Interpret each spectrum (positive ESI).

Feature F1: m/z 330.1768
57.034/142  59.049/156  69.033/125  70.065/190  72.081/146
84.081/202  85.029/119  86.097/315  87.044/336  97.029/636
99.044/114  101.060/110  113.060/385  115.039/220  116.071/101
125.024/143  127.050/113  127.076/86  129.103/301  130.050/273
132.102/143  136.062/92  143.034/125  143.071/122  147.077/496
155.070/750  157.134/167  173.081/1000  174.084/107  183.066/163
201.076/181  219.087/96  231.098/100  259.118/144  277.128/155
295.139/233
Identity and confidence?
The ion is C12H28NO9+. tR 0.4 min.

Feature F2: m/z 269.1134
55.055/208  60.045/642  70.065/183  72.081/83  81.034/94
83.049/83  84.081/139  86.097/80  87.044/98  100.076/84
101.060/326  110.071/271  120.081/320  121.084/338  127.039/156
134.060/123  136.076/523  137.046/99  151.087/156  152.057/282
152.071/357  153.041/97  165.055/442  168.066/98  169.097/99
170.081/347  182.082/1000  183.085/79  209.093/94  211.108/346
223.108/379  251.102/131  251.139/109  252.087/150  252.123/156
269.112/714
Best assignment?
Main product ions: 182.082 C9H12NO3+, 136.076 C8H10NO+, 60.045 C2H6NO+. The ion is C12H17N2O5+. Likely class: Carboxylic acids and derivatives. tR 0.4 min.

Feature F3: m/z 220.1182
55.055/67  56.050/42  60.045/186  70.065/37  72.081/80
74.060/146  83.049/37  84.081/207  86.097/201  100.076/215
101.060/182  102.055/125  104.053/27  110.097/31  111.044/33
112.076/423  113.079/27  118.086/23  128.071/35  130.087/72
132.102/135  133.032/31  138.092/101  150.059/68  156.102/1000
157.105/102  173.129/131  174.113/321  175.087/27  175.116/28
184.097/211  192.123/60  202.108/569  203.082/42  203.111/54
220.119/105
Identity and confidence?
The ion is C9H18NO5+. tR 0.5 min.

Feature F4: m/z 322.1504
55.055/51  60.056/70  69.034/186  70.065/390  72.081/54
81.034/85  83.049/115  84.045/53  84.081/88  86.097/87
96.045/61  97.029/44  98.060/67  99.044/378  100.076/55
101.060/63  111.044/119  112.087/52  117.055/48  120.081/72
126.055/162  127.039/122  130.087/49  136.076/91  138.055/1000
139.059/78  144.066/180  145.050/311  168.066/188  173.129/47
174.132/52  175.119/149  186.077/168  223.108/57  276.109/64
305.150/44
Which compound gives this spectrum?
Fragment formulas: 168.066 C8H10NO3+, 145.050 C6H9O4+, 138.055 C7H8NO2+, 99.044 C5H7O2+, 70.065 C4H8N+, 69.034 C4H5O+. C13H24NO8+; most likely C13H23NO8 as [M+H]+. No structure assigned. Likely class: Organooxygen compounds. tR 0.5 min.

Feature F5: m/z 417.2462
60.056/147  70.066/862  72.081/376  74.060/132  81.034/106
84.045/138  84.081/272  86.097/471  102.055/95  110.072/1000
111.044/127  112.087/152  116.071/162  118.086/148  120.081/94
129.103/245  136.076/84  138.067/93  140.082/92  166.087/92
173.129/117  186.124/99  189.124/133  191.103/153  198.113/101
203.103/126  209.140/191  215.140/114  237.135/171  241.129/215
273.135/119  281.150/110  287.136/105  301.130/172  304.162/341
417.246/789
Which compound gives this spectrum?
Main product ions: 110.072 C5H8N3+, 86.097 C5H12N+, 70.066 C4H8N+. C17H33N6O6+; most likely C17H32N6O6 as [M+H]+. No structure assigned. tR 0.5 min.

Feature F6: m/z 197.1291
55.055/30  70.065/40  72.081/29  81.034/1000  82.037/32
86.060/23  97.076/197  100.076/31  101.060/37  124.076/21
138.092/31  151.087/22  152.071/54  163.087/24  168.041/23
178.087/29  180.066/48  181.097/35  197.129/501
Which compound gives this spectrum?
Best ion formula, uncertain: C10H17N2O2+. tR 0.5 min.

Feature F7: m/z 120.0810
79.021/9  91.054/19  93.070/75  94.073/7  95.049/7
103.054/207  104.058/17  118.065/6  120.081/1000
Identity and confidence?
The ion is C8H10N+. tR 0.5 min.

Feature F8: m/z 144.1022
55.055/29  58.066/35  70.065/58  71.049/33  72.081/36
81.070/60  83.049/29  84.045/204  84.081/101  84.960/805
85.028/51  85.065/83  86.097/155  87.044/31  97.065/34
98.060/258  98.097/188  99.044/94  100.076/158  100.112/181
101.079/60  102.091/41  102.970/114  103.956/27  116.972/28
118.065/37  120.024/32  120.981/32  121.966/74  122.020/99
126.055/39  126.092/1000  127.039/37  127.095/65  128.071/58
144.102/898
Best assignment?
The ion is C7H14NO2+. tR 0.6 min.

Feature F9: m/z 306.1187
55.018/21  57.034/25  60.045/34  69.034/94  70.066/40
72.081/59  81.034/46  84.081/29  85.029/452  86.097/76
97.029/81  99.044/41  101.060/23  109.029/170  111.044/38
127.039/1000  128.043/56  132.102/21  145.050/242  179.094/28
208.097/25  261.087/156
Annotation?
Fragment formulas: 145.050 C6H9O4+, 127.039 C6H7O3+, 85.029 C4H5O2+. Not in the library, but it fragments like 2-methyl-3-[(2S,3R,4S,5S,6R)-3,4,5-trihydroxy-6-(hydroxymethyl)oxan-2-yl]oxypyran-4-one (Cc1occc(=O)c1OC1OC(CO)C(O)C(O)C1O) offset by +17.0265 = +H3N. Ion formula C12H20NO8+. The formula is firmer than the structure. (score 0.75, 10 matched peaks). tR 0.6 min.

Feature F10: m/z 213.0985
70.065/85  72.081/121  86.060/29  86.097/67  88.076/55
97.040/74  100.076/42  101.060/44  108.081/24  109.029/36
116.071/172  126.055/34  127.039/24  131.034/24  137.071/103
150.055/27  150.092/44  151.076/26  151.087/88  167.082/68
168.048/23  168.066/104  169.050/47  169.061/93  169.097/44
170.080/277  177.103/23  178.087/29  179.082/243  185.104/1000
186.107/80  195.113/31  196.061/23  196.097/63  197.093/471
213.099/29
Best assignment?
C8H13N4O3+; most likely C8H12N4O3 as [M+H]+. No structure assigned. tR 0.7 min.
Ranked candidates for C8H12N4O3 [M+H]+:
CN(C=O)c1c(N)n(C)c(=O)n(C)c1=O, p=0.48
other, p=0.52

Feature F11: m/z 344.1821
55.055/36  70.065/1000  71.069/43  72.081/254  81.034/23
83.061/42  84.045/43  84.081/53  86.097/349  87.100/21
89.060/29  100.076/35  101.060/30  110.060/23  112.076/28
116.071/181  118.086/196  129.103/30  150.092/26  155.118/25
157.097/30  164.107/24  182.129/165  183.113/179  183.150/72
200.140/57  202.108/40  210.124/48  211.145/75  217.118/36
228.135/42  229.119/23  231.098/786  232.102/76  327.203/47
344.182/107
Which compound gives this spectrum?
Fragment formulas: 231.098 C9H15N2O5+, 70.065 C4H8N+. C15H26N3O6+; most likely C15H25N3O6 as [M+H]+. No structure assigned. Likely class: Polypeptides. tR 0.8 min.
Ranked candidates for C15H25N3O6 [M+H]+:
Ile-Asp-Pro, CCC(C)C(N)C(=O)NC(CC(=O)O)C(=O)N1CCCC1C(=O)O, p=0.49
Leu-Asp-Pro, CC(C)CC(N)C(=O)NC(CC(=O)O)C(=O)N1CCCC1C(=O)O, p=0.11
other, p=0.40

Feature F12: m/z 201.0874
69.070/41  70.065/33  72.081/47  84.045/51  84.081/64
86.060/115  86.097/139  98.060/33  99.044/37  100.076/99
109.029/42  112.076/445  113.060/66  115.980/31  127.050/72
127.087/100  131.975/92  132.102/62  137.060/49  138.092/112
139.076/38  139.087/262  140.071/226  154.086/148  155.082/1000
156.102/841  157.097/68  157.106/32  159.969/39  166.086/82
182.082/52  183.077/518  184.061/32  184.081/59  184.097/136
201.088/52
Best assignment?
C8H13N2O4+; most likely C8H12N2O4 as [M+H]+. No structure assigned. tR 0.8 min.

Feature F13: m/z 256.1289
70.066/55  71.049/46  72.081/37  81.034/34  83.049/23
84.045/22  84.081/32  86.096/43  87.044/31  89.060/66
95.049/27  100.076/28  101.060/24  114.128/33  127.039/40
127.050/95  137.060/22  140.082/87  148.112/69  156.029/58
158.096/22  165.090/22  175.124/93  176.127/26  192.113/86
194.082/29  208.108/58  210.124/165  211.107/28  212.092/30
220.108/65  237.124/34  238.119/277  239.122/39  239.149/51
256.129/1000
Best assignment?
Main product ions: 238.119 C11H16N3O3+, 210.124 C10H16N3O2+, 192.113 C10H14N3O+, 148.112 C10H14N+, 140.082 C6H10N3O+, 127.050 C5H7N2O2+. Best ion formula, uncertain: C11H18N3O4+. tR 0.8 min.

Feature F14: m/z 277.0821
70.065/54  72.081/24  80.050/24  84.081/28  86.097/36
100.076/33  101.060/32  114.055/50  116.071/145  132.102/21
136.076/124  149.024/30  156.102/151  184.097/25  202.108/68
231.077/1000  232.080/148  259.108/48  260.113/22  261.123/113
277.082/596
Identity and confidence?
C13H13N2O5+ fits the precursor and fragments; [M+H]+ of C13H12N2O5. Structure not assigned. tR 0.8 min.

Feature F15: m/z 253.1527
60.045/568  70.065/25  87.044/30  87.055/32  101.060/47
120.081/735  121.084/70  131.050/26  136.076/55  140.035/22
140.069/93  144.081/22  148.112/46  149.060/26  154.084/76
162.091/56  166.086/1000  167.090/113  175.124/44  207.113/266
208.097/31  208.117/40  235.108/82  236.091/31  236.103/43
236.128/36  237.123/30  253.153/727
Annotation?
C11H22N2NaO3+; most likely C11H22N2O3 as [M+Na]+. No structure assigned. Likely class: Carboxylic acids and derivatives. tR 0.8 min.
Ranked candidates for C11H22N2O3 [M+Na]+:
ValylIsoleucine, CCC(C)C(NC(=O)C(N)C(C)C)C(=O)O, p=0.05
Valylleucine, CC(C)CC(NC(=O)C(N)C(C)C)C(=O)O, p=0.04
H-Ile-Val-OH, CCC(C)C(N)C(=O)NC(C(=O)O)C(C)C, p=0.03
Leucylvaline, CC(C)CC(N)C(=O)NC(C(=O)O)C(C)C, p=0.03
other, p=0.85

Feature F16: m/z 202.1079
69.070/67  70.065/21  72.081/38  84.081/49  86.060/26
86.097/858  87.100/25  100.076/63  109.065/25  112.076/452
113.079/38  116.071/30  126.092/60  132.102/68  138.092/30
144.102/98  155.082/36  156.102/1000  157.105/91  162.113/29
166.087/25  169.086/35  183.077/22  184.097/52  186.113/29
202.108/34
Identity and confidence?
The ion is C9H16NO4+. Likely class: Carboxylic acids and derivatives. tR 0.8 min.

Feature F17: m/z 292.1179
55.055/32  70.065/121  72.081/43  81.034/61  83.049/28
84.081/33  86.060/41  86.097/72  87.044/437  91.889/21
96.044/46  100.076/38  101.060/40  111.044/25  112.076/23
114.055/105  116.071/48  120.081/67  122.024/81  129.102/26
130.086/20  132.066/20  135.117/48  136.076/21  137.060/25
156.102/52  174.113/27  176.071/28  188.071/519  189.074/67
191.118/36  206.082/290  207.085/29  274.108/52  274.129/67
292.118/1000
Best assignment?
Assigned ions: 206.082 C11H12NO3+, 188.071 C11H10NO2+, 87.044 C4H7O2+, 70.065 C4H8N+. Best ion formula, uncertain: C15H18NO5+. tR 0.8 min.

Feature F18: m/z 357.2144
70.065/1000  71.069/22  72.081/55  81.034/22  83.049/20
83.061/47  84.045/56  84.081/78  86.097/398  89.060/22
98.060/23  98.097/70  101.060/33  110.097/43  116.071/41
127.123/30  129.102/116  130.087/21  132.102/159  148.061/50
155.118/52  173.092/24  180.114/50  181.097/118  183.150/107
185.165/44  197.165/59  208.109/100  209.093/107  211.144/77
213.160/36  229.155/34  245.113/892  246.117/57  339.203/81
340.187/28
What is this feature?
Assigned ions: 245.113 C10H17N2O5+, 86.097 C5H12N+, 70.065 C4H8N+. C16H29N4O5+; most likely C16H28N4O5 as [M+H]+. No structure assigned. tR 0.9 min.

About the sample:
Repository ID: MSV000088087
